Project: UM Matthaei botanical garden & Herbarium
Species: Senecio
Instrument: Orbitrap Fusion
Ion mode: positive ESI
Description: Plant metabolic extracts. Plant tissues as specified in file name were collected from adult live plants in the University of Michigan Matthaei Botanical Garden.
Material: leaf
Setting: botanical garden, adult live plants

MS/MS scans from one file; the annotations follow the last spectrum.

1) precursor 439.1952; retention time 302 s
69.034 <3>
81.070 <1>
83.050 <2>
85.029 <2>
95.049 <3>
97.029 <1>
105.018 <2>
107.049 <1>
107.086 <9> C8H11+
109.029 <2>
109.065 <1>
109.101 <3>
121.101 <5> C9H13+
127.039 <4> C6H7O3+
131.085 <1>
133.101 <100> C10H13+
135.080 <5> C9H11O+
135.117 <1>
137.060 <1>
137.096 <49> C9H13O+
147.117 <2>
149.096 <5> C10H13O+
149.132 <11> C11H17+
163.148 <2>
173.132 <8> C13H17+
189.127 <1>
191.143 <61> C13H19O+
231.049 <1>
2) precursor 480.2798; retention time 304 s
69.034 <7> C4H5O+
69.071 <2>
73.029 <2>
81.034 <4> C5H5O+
81.070 <8> C6H9+
83.086 <7> C6H11+
85.029 <63> C4H5O2+
87.008 <16> C3H3O3+
95.086 <21> C7H11+
97.029 <18> C5H5O2+
97.101 <11> C7H13+
99.044 <7> C5H7O2+
105.018 <100> C3H5O4+
109.029 <21> C6H5O2+
109.101 <36> C8H13+
115.112 <6> C7H15O+
123.117 <56> C9H15+
127.039 <75> C6H7O3+
137.132 <23> C10H17+
145.049 <47> C6H9O4+
147.029 <3>
159.029 <11> C6H7O5+
179.179 <89> C13H23+
189.039 <7> C7H9O6+
197.190 <59> C13H25O+
213.039 <6> C9H9O6+
231.050 <38> C9H11O7+
249.060 <17> C9H13O8+
3) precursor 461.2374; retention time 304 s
69.034 <24> C4H5O+
69.071 <12> C5H9+
81.034 <15> C5H5O+
81.070 <14> C6H9+
85.029 <76> C4H5O2+
85.065 <12> C5H9O+
95.086 <19> C7H11+
97.029 <18> C5H5O2+
99.044 <12> C5H7O2+
99.081 <24> C6H11O+
105.018 <29> C3H5O4+
107.086 <12> C8H11+
109.029 <37> C6H5O2+
109.101 <10> C8H13+
113.096 <13> C7H13O+
121.101 <22> C9H13+
127.039 <97> C6H7O3+
135.117 <12> C10H15+
137.132 <19> C10H17+
145.049 <36> C6H9O4+
153.127 <18> C10H17O+
159.029 <30> C6H7O5+
165.091 <13> C10H13O2+
177.164 <100> C13H21+
195.174 <100> C13H23O+
213.185 <63> C13H25O2+
231.050 <26> C9H11O7+
461.239 <13> precursor
4) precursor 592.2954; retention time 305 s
69.070 <30> C5H9+
85.029 <63> C4H5O2+
95.086 <16> C7H11+
97.029 <17> C5H5O2+
107.086 <14> C8H11+
109.101 <30> C8H13+
119.086 <11> C9H11+
121.101 <12> C9H13+
125.096 <7> C8H13O+
127.039 <35> C6H7O3+
141.018 <68> C6H5O4+
145.049 <100> C6H9O4+
145.101 <15> C11H13+
147.117 <32> C11H15+
151.112 <25> C10H15O+
159.029 <20> C6H7O5+
159.116 <11> C12H15+
161.132 <8> C12H17+
163.060 <39> C6H11O5+
163.112 <9> C11H15O+
173.132 <8> C13H17+
175.148 <10> C13H19+
177.039 <7> C6H9O6+
177.164 <7> C13H21+
191.180 <8> C14H23+
201.163 <34> C15H21+
219.174 <36> C15H23O+
321.081 <10> C12H17O10+
5) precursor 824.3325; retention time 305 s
93.034 <4> C6H5O+
121.065 <3>
125.060 <2>
149.060 <9> C9H9O2+
153.091 <5> C9H13O2+
163.039 <2>
167.070 <11> C9H11O3+
177.054 <16> C10H9O3+
181.049 <22> C9H9O4+
181.086 <18> C10H13O3+
191.070 <47> C11H11O3+
193.085 <2>
195.065 <3>
205.086 <2>
209.081 <100> C11H13O4+
219.101 <5> C13H15O3+
225.075 <2>
233.081 <3>
235.096 <5> C13H15O4+
263.091 <18> C14H15O5+
267.100 <2>
325.107 <2>
357.132 <5> C20H21O6+
371.147 <2>
385.128 <8> C21H21O7+
387.143 <2>
399.144 <2>
417.155 <17> C22H25O8+
6) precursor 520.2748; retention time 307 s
71.050 <13> C4H7O+
83.086 <2>
85.029 <4>
93.071 <3>
95.086 <3>
97.102 <4>
105.019 <4>
105.070 <6> C8H9+
107.086 <7> C8H11+
109.101 <12> C8H13+
119.085 <8> C9H11+
125.096 <26> C8H13O+
127.039 <4> C6H7O3+
127.112 <25> C8H15O+
131.086 <3>
133.101 <5> C10H13+
135.117 <2>
143.107 <100> C8H15O2+
145.050 <2>
145.101 <23> C11H13+
147.116 <15> C11H15+
159.118 <3>
161.132 <6> C12H17+
173.133 <2>
179.144 <4>
201.163 <14> C15H21+
219.174 <21> C15H23O+
237.186 <5> C15H25O2+
7) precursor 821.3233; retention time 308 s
138.092 <2>
166.086 <11> C9H12NO2+
204.065 <32> C11H10NO3+
243.113 <5> C14H15N2O2+
255.112 <1>
285.123 <94> C16H17N2O3+
301.118 <9> C16H17N2O4+
303.133 <100> C16H19N2O4+
325.118 <8> C18H17N2O4+
357.144 <10> C19H21N2O5+
358.154 <1>
359.160 <1>
418.175 <2>
430.175 <1>
462.166 <3>
474.165 <4>
476.179 <3>
487.170 <2>
488.180 <1>
494.190 <2>
583.253 <3>
599.249 <2>
609.234 <1>
613.261 <1>
623.247 <1>
627.243 <8>
641.258 <7>
659.267 <1>
8) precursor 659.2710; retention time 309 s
64.960 <2>
68.008 <2>
74.933 <2>
78.967 <2>
115.112 <2>
150.958 <2>
166.086 <9> C9H12NO2+
204.065 <23> C11H10NO3+
243.112 <9> C14H15N2O2+
285.123 <100> C16H17N2O3+
301.116 <7>
303.133 <68> C16H19N2O4+
325.117 <8> C18H17N2O4+
357.144 <4>
462.168 <3>
474.163 <4>
520.364 <2>
583.255 <3>
627.238 <4>
627.566 <2>
641.259 <5> C35H37N4O8+ loss of H2O
9) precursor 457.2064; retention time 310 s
71.050 <4>
85.029 <10> C4H5O2+
85.065 <3>
99.044 <3>
105.019 <6> C3H5O4+
107.086 <4>
109.028 <4>
109.065 <65> C7H9O+
109.101 <13> C8H13+
121.101 <5> C9H13+
123.080 <7> C8H11O+
127.039 <12> C6H7O3+
131.085 <4>
133.101 <17> C10H13+
135.080 <29> C9H11O+
137.096 <6> C9H13O+
145.049 <5> C6H9O4+
147.117 <3>
149.096 <3>
149.133 <3>
151.111 <3>
153.091 <6> C9H13O2+
159.029 <4>
173.132 <20> C13H17+
191.143 <100> C13H19O+
209.153 <48> C13H21O2+
231.049 <3>
457.204 <9> precursor
10) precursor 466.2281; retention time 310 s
69.034 <4> C4H5O+
81.070 <11> C6H9+
83.086 <4>
85.029 <36> C4H5O2+
87.008 <7> C3H3O3+
93.070 <3>
95.086 <3>
97.029 <11> C5H5O2+
99.044 <5> C5H7O2+
105.018 <45> C3H5O4+
105.070 <7> C8H9+
107.086 <4>
109.029 <18> C6H5O2+
121.101 <12> C9H13+
123.117 <81> C9H15+
127.039 <47> C6H7O3+
127.075 <3>
137.132 <9> C10H17+
145.049 <23> C6H9O4+
147.117 <63> C11H15+
159.028 <8> C6H7O5+
165.127 <100> C11H17O+
183.138 <28> C11H19O2+
189.039 <3>
201.148 <6> C11H21O3+
213.039 <6> C9H9O6+
231.050 <17> C9H11O7+
249.060 <6> C9H13O8+
11) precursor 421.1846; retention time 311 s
69.034 <2>
107.049 <3>
107.086 <11> C8H11+
109.028 <6> C6H5O2+
109.101 <2>
121.066 <1>
121.101 <6> C9H13+
122.096 <8>
123.080 <1>
127.039 <14> C6H7O3+
133.101 <100> C10H13+
135.081 <7> C9H11O+
135.117 <2>
137.096 <51> C9H13O+
147.117 <3>
149.096 <3>
149.132 <9> C11H17+
163.148 <2>
173.133 <10> C13H17+
187.116 <1>
191.143 <71> C13H19O+
213.039 <5> C9H9O6+
231.049 <3>
320.186 <7>
330.944 <1>
335.182 <2>
338.194 <2>
380.206 <30>
12) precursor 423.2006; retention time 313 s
69.071 <4> C5H9+
81.034 <7> C5H5O+
83.050 <7> C5H7O+
85.029 <4>
95.086 <11> C7H11+
97.029 <49> C5H5O2+
107.086 <5> C8H11+
109.029 <34> C6H5O2+
109.065 <4>
109.101 <58> C8H13+
119.086 <30> C9H11+
121.101 <9> C9H13+
123.081 <7> C8H11O+
123.117 <4> C9H15+
127.039 <75> C6H7O3+
133.101 <11> C10H13+
135.117 <84> C10H15+
137.096 <13> C9H13O+
145.050 <3>
149.133 <5> C11H17+
151.112 <5> C10H15O+
151.148 <9> C11H19+
165.163 <4>
175.148 <45> C13H19+
193.159 <100> C13H21O+
211.149 <3>
211.169 <54> C13H23O2+
213.039 <22> C9H9O6+

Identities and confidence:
1 (439.1952): Composition C22H31O9+; not identified further.
2 (480.2798): Ion C22H42NO10+, likely [M+NH4]+ of C22H38O10; structure open. Estimated probability 0.99.
3 (461.2374): Composition C22H37O10+; not identified further. Estimated probability 0.99.
4 (592.2954): Ion C27H46NO13+, likely [M+NH4]+ of C27H42O13; structure open.
5 (824.3325): Ion C39H54NO18+, likely [M+NH4]+ of C39H50O18; structure open. Class: Lignan glycosides. Estimated probability 0.98.
Chance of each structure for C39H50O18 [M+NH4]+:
- COc1cc(C2OCC3C(c4cc(OC)c(OC(CO)C(O)c5cc(OC)c(OC6OC(CO)C(O)C(O)C6O)c(OC)c5)c(OC)c4)OCC23)cc(OC)c1O (0.09)
- COc1cc(C(O)C(CO)Oc2c(OC)cc(C3OCC4C(c5cc(OC)c(OC6OC(CO)C(O)C(O)C6O)c(OC)c5)OCC34)cc2OC)cc(OC)c1O (0.07)
- other (0.84)
6 (520.2748): Ion C24H42NO11+, likely [M+NH4]+ of C24H38O11; structure open.
7 (821.3233): Ion C41H49N4O14+, likely [M+H]+ of C41H48N4O14; structure open. Estimated probability 0.98.
Chance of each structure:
- COC(=O)C1C(=O)c2c([nH]c(Cc3[nH]c(C=O)c(C)c3CCOC3OC(CO)C(O)C(O)C3O)c2C)C1c1[nH]c(C=C2NC(=O)C(C3CO3)=C2C)c(C)c1CCC(=O)O as [M+H]+ (in silico) (0.10)
- Ep-PxB-2, COC(=O)C1C(=O)c2c([nH]c(Cc3[nH]c(C=O)c(C)c3CCOC3OC(CO)C(O)C(O)C3O)c2C)C1c1[nH]c(C=C2NC(=O)C(C(O)CO)=C2C)c(C)c1CCC(=O)O as [M+H-H2O]+ (0.04)
- COC(=O)C1C(=O)c2c([nH]c(Cc3[nH]c(C=O)c(C)c3CCOC3OC(CO)C=C(O)C3O)c2C)C1c1[nH]c(C=C2NC(=O)C(C(O)CO)=C2C)c(C)c1CCC(=O)O as [M+H]+ (in silico) (0.03)
- other (0.83)
8 (659.2710): Ion C35H39N4O9+, likely [M+H]+ of C35H38N4O9; structure open. Class: Tetrapyrroles and derivatives.
Chance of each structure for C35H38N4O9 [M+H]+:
- COC(=O)C1C(=O)c2c([nH]c(Cc3[nH]c(C=O)c(C)c3CCO)c2C)C1c1[nH]c(C=C2NC(=O)C(C3CO3)=C2C)c(C)c1CCC(=O)O (in silico) (0.20)
- other (0.80)
9 (457.2064): Composition C22H33O10+; not identified further.
10 (466.2281): Ion C20H36NO11+, likely [M+NH4]+ of C20H32O11; structure open.
11 (421.1846): Composition C22H29O8+; not identified further. Estimated probability 0.93.
12 (423.2006): Composition C22H31O8+; not identified further. Estimated probability 0.99.
